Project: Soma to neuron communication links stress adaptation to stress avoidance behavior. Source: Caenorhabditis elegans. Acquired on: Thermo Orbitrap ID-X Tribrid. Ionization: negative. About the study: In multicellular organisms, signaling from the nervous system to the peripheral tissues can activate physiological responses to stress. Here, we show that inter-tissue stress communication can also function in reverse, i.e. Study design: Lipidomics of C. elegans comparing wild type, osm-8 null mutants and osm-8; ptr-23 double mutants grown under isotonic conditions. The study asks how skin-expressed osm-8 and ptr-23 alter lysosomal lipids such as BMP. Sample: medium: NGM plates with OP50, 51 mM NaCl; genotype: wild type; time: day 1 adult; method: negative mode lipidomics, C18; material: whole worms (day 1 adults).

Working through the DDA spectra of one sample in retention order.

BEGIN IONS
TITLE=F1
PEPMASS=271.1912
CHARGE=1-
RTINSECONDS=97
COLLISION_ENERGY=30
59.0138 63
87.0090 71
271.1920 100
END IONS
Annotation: Ion formula C15H27O4-; adduct and structure open.
Peak formulas, by exact mass: 59.0138 C2H3O2-; 87.0090 C3H3O3-; 271.1920 precursor

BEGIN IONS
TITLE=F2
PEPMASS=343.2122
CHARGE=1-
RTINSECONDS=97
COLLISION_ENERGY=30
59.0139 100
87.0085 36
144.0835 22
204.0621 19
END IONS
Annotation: Ion formula C18H31O6-; adduct and structure open.
Peak formulas, by exact mass: 59.0139 C2H3O2-; 87.0085 C3H3O3-

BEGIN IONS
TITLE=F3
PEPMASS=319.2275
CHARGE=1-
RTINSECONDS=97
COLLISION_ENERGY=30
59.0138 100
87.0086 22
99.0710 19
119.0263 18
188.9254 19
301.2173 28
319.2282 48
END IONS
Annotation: C20H31O3-; most likely C20H32O3 as [M-H]-. No structure assigned.
Peak formulas, by exact mass: 59.0138 C2H3O2-; 87.0086 C3H3O3-; 301.2173 C20H29O2-; 319.2282 precursor

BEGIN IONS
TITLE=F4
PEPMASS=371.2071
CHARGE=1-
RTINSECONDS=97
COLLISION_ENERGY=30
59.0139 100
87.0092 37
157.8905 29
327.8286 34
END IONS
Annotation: Ion formula C19H31O7-; adduct and structure open.
Peak formulas, by exact mass: 59.0139 C2H3O2-; 87.0092 C3H3O3-

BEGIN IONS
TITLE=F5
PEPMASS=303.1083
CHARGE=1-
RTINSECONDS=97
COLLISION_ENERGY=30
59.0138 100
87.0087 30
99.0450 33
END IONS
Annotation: Ion formula C13H19O8-; adduct and structure open.
Peak formulas, by exact mass: 59.0138 C2H3O2-; 87.0087 C3H3O3-; 99.0450 C5H7O2-

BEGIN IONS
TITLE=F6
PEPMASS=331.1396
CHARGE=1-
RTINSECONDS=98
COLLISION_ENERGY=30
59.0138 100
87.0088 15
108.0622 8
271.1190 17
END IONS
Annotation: Ion formula C15H23O8-; adduct and structure open.
Peak formulas, by exact mass: 59.0138 C2H3O2-; 87.0088 C3H3O3-; 271.1190 C13H19O6-

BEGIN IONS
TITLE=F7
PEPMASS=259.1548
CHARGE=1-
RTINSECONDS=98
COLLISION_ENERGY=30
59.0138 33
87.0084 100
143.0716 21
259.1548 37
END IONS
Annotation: Ion formula C13H23O5-; adduct and structure open.
Peak formulas, by exact mass: 59.0138 C2H3O2-; 87.0084 C3H3O3-; 143.0716 C7H11O3-; 259.1548 precursor

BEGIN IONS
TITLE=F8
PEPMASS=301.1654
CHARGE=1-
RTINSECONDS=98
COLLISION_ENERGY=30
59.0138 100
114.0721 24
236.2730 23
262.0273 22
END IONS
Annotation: Ion formula C15H25O6-; adduct and structure open.
Peak formulas, by exact mass: 59.0138 C2H3O2-

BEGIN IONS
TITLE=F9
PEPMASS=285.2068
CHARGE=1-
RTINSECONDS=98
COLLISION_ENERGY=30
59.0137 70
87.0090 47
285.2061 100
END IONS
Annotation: Ion formula C16H29O4-; adduct and structure open.
Peak formulas, by exact mass: 59.0137 C2H3O2-; 87.0090 C3H3O3-; 285.2061 precursor

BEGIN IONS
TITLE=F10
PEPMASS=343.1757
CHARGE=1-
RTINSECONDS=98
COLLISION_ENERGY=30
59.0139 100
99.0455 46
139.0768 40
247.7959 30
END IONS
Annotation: Ion formula C17H27O7-; adduct and structure open.
Peak formulas, by exact mass: 59.0139 C2H3O2-; 99.0455 C5H7O2-; 139.0768 C8H11O2-

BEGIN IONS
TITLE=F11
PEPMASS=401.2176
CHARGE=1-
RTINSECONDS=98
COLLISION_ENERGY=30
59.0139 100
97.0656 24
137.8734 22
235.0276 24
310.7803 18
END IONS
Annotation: Ion formula C20H33O8-; adduct and structure open.
Peak formulas, by exact mass: 59.0139 C2H3O2-; 97.0656 C6H9O-

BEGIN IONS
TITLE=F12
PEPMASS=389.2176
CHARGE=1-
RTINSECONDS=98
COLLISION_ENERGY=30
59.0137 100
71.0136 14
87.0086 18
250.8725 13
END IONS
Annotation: Ion formula C19H33O8-; adduct and structure open.
Peak formulas, by exact mass: 59.0137 C2H3O2-; 71.0136 C3H3O2-; 87.0086 C3H3O3-

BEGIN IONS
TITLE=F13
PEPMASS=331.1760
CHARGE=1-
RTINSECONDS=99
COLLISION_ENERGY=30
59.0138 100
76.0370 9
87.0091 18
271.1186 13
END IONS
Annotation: Ion formula C16H27O7-; adduct and structure open.
Peak formulas, by exact mass: 59.0138 C2H3O2-; 87.0091 C3H3O3-; 271.1186 C13H19O6-

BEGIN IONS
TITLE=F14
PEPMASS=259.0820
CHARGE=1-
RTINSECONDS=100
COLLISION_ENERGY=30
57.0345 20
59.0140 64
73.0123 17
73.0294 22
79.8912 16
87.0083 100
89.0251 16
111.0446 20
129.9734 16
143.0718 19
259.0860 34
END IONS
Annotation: Ion formula C11H15O7-; adduct and structure open.
Peak formulas, by exact mass: 57.0345 C3H5O-; 59.0140 C2H3O2-; 73.0294 C3H5O2-; 87.0083 C3H3O3-; 89.0251 C3H5O3-; 111.0446 C6H7O2-; 143.0718 C7H11O3-

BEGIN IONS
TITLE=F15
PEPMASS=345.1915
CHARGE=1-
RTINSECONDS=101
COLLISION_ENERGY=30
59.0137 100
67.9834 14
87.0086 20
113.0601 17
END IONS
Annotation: Ion formula C17H29O7-; adduct and structure open.
Peak formulas, by exact mass: 59.0137 C2H3O2-; 87.0086 C3H3O3-; 113.0601 C6H9O2-

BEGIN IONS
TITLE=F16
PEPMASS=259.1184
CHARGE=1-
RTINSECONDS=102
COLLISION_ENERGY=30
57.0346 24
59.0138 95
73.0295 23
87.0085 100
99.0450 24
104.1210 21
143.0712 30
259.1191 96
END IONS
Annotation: Ion formula C12H19O6-; adduct and structure open.
Peak formulas, by exact mass: 57.0346 C3H5O-; 59.0138 C2H3O2-; 73.0295 C3H5O2-; 87.0085 C3H3O3-; 99.0450 C5H7O2-; 143.0712 C7H11O3-; 259.1191 precursor

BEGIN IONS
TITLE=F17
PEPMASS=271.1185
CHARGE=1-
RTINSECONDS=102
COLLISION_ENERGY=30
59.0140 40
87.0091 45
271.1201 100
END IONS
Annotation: Ion formula C13H19O6-; adduct and structure open.
Peak formulas, by exact mass: 59.0140 C2H3O2-; 87.0091 C3H3O3-; 271.1201 precursor

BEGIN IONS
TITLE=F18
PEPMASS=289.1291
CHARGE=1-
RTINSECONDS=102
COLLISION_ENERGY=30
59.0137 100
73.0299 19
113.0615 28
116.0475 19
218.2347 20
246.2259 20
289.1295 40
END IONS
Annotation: Ion formula C13H21O7-; adduct and structure open.
Peak formulas, by exact mass: 59.0137 C2H3O2-; 73.0299 C3H5O2-; 113.0615 C6H9O2-; 289.1295 precursor

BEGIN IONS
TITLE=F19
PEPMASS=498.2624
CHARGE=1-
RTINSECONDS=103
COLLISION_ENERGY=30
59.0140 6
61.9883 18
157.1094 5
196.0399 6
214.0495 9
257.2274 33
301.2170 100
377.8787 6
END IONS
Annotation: Lipid: LPE 20:5 (C25H42NO7P, [M-H]-).
Peak formulas, by exact mass: 59.0140 C2H3O2-; 257.2274 C19H29-; 301.2170 C20H29O2-

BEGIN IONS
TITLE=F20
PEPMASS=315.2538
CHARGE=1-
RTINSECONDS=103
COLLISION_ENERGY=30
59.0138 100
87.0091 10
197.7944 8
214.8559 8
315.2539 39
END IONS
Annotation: Ion formula C18H35O4-; adduct and structure open.
Peak formulas, by exact mass: 59.0138 C2H3O2-; 87.0091 C3H3O3-; 315.2539 precursor

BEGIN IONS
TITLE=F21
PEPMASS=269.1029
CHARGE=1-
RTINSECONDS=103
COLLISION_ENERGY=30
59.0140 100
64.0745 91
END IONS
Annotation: Ion formula C13H17O6-; adduct and structure open. This ion alone may not settle the call.
Peak formulas, by exact mass: 59.0140 C2H3O2-

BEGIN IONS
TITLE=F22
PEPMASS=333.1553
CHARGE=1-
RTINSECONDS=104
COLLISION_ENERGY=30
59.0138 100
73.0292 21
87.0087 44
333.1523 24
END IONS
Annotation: Ion formula C15H25O8-; adduct and structure open.
Peak formulas, by exact mass: 59.0138 C2H3O2-; 73.0292 C3H5O2-; 87.0087 C3H3O3-; 333.1523 precursor

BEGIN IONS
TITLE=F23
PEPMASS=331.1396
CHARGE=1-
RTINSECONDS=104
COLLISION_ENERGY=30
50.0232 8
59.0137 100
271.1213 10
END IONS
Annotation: Ion formula C15H23O8-; adduct and structure open.
Peak formulas, by exact mass: 59.0137 C2H3O2-

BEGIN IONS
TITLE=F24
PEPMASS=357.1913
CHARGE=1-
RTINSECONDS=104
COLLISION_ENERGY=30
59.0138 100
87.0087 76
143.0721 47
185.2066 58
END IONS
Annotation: Ion formula C18H29O7-; adduct and structure open.
Peak formulas, by exact mass: 59.0138 C2H3O2-; 87.0087 C3H3O3-; 143.0721 C7H11O3-

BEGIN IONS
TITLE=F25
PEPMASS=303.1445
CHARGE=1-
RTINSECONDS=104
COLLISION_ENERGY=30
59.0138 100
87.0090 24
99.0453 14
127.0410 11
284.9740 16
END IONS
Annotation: Ion formula C14H23O7-; adduct and structure open.
Peak formulas, by exact mass: 59.0138 C2H3O2-; 87.0090 C3H3O3-; 99.0453 C5H7O2-

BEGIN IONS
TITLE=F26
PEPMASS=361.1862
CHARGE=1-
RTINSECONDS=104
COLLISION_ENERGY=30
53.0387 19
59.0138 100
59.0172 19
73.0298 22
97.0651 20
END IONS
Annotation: Ion formula C17H29O8-; adduct and structure open.
Peak formulas, by exact mass: 53.0387 C4H5-; 59.0138 C2H3O2-; 73.0298 C3H5O2-; 97.0651 C6H9O-

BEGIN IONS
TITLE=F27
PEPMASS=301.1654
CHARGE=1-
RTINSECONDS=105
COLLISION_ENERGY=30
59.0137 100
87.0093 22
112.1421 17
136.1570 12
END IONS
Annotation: Ion formula C15H25O6-; adduct and structure open.
Peak formulas, by exact mass: 59.0137 C2H3O2-; 87.0093 C3H3O3-

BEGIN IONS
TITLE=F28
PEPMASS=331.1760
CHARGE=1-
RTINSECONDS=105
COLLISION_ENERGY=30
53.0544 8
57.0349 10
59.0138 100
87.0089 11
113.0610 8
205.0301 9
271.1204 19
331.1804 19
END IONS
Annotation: Ion formula C16H27O7-; adduct and structure open.
Peak formulas, by exact mass: 57.0349 C3H5O-; 59.0138 C2H3O2-; 87.0089 C3H3O3-; 113.0610 C6H9O2-

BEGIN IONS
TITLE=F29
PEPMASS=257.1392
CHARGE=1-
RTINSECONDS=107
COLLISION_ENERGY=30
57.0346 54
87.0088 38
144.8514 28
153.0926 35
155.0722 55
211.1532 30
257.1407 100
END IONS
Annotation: Ion formula C13H21O5-; adduct and structure open.
Peak formulas, by exact mass: 57.0346 C3H5O-; 87.0088 C3H3O3-; 153.0926 C9H13O2-; 155.0722 C8H11O3-; 257.1407 precursor

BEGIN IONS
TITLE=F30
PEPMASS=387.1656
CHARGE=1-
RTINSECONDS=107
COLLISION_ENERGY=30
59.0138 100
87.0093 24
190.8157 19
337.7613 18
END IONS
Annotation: Ion formula C18H27O9-; adduct and structure open.
Peak formulas, by exact mass: 59.0138 C2H3O2-; 87.0093 C3H3O3-

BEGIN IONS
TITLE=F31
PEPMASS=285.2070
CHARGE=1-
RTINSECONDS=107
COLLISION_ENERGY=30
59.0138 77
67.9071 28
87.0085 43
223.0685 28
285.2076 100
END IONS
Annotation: Ion formula C16H29O4-; adduct and structure open.
Peak formulas, by exact mass: 59.0138 C2H3O2-; 87.0085 C3H3O3-; 285.2076 precursor

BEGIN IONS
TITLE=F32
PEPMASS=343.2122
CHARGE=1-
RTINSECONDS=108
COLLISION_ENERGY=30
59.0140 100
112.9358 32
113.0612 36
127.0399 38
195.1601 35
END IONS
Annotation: Ion formula C18H31O6-; adduct and structure open.
Peak formulas, by exact mass: 59.0140 C2H3O2-; 113.0612 C6H9O2-; 127.0399 C6H7O3-

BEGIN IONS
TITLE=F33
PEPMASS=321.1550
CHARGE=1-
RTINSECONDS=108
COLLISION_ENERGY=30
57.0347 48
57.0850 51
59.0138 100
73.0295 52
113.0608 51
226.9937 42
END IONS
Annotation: Ion formula C14H25O8-; adduct and structure open.
Peak formulas, by exact mass: 57.0347 C3H5O-; 59.0138 C2H3O2-; 73.0295 C3H5O2-; 113.0608 C6H9O2-
